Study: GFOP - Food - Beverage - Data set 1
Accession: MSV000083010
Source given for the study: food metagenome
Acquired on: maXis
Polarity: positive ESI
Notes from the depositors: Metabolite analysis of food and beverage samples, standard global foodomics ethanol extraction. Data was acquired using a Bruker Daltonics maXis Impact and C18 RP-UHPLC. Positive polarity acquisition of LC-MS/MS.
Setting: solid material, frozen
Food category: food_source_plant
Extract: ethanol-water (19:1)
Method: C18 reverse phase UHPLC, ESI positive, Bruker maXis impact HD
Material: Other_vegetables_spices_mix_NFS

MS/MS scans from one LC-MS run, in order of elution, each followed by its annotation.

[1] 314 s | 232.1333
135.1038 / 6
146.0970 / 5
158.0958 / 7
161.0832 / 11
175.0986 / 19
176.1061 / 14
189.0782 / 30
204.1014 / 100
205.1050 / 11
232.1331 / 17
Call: Likely formula C14H17NO2 ([M+H]+, ion C14H18NO2+). Confidence 0.71.
Annotated peaks: 146.0970 = C10H12N+ loss of C4H6O2; 158.0958 = C11H12N+ loss of C3H6O2; 161.0832 = C10H11NO+•; 175.0986 = C11H13NO+•; 176.1061 = C11H14NO+ loss of C3H4O; 189.0782 = C11H11NO2+•; 204.1014 = C12H14NO2+ loss of C2H4; 232.1331 = C14H18NO2+ (precursor)
Ranked candidates for C14H17NO2 [M+H]+: 6-ethoxy-2,2,4-trimethylquinolin-8-one, CCOC1=CC(=O)C2=NC(C)(C)C=C(C)C2=C1: 0.14; other: 0.86

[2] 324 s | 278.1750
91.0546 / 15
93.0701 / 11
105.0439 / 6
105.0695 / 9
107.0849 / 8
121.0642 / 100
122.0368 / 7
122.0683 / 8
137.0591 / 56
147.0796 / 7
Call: Composition C16H24NO3+; not identified further. Confidence 0.99.
Annotated peaks: 91.0546 = C7H7+ loss of C9H17NO3; 93.0701 = C7H9+ loss of C9H15NO3; 105.0695 = C8H9+ loss of C8H15NO3; 107.0849 = C8H11+ loss of C8H13NO3; 121.0642 = C8H9O+ loss of C8H15NO2; 137.0591 = C8H9O2+ loss of C8H15NO; 147.0796 = C10H11O+ loss of C6H13NO2

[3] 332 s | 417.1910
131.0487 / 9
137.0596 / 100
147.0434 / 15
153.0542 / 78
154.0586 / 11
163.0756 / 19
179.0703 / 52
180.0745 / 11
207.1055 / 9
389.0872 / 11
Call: Composition C23H29O7+; not identified further. Likely class: Diarylheptanoids. Confidence 1.00.
Annotated peaks: 131.0487 = C9H7O+; 137.0596 = C8H9O2+; 147.0434 = C9H7O2+; 153.0542 = C8H9O3+; 163.0756 = C10H11O2+; 179.0703 = C10H11O3+

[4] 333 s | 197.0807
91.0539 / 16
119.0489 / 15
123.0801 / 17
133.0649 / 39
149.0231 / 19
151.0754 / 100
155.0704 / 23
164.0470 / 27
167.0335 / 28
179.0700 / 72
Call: Xanthoxylin, C10H12O4, [M+H]+, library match (level 2). SMILES COc1cc(O)c(C(C)=O)c(OC)c1.
Annotated peaks: 119.0489 = C8H7O+ loss of C2H6O3; 123.0801 = C8H11O+ loss of C2H2O3; 133.0649 = C9H9O+ loss of CH2O2 + H2O; 149.0231 = C8H5O3+ loss of C2H8O; 151.0754 = C9H11O2+ loss of CH2O2; 155.0704 = C8H11O3+ loss of C2H2O; 164.0470 = C9H8O3+•; 167.0335 = C8H7O4+ loss of C2H6; 179.0700 = C10H11O3+ loss of H2O

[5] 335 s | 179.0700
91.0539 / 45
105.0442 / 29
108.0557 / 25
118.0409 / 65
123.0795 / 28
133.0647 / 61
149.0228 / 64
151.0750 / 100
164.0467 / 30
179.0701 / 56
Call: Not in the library, but it fragments like Xanthoxylin (COc1cc(O)c(C(C)=O)c(OC)c1) offset by -18.0106 = -H2O. (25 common, 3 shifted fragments) Ion formula C10H11O3+. Treat the relationship as a lead only. Possibly an in-source product of 3.
Annotated peaks: 91.0539 = C7H7+ loss of C3H4O3; 118.0409 = C8H6O+•; 123.0795 = C8H11O+ loss of C2O2; 133.0647 = C9H9O+ loss of CH2O2; 149.0228 = C8H5O3+ loss of C2H6; 151.0750 = C9H11O2+ loss of CO; 164.0467 = C9H8O3+•; 179.0701 = C10H11O3+ (precursor)

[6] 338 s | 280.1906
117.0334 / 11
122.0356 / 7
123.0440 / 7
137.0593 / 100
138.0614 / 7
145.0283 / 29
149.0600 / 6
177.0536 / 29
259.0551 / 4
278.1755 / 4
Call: Composition C16H26NO3+; not identified further. Likely class: Phenols. Confidence 1.00.
Annotated peaks: 117.0334 = C8H5O+ loss of C8H21NO2; 123.0440 = C7H7O2+ loss of C9H19NO; 137.0593 = C8H9O2+ loss of C8H17NO; 145.0283 = C9H5O2+ loss of C7H21NO; 149.0600 = C9H9O2+ loss of C7H17NO

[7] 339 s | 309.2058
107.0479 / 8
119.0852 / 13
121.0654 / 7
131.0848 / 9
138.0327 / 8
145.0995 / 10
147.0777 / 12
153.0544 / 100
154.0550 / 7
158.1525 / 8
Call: Composition C18H29O4+; not identified further. Confidence 1.00.
Annotated peaks: 119.0852 = C9H11+ loss of C9H18O4; 121.0654 = C8H9O+ loss of C10H20O3; 131.0848 = C10H11+ loss of C8H18O4; 153.0544 = C8H9O3+ loss of C10H20O

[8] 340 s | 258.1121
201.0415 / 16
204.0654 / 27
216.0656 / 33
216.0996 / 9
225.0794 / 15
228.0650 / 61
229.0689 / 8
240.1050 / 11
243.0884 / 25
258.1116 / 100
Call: Likely formula C15H15NO3 ([M+H]+, ion C15H16NO3+). Likely class: Quinolines and derivatives. Confidence 0.79.
Annotated peaks: 201.0415 = C11H7NO3+•; 204.0654 = C11H10NO3+ loss of C4H6; 216.0656 = C12H10NO3+ loss of C3H6; 228.0650 = C13H10NO3+ loss of C2H6; 243.0884 = C14H13NO3+•; 258.1116 = C15H16NO3+ (precursor)
Ranked candidates for C15H15NO3 [M+H]+: Haplamine, COc1ccc2[nH]c(=O)c3c(c2c1)OC(C)(C)C=C3: 0.16; COc1cccc2c3c(c(O)nc12)C=CC(C)(C)O3: 0.09; 8-methoxy-2,2-dimethylpyrano[3,2-c]quinolin-5-ol, COc1ccc2c3c(c(=O)[nH]c2c1)C=CC(C)(C)O3: 0.07; other: 0.68
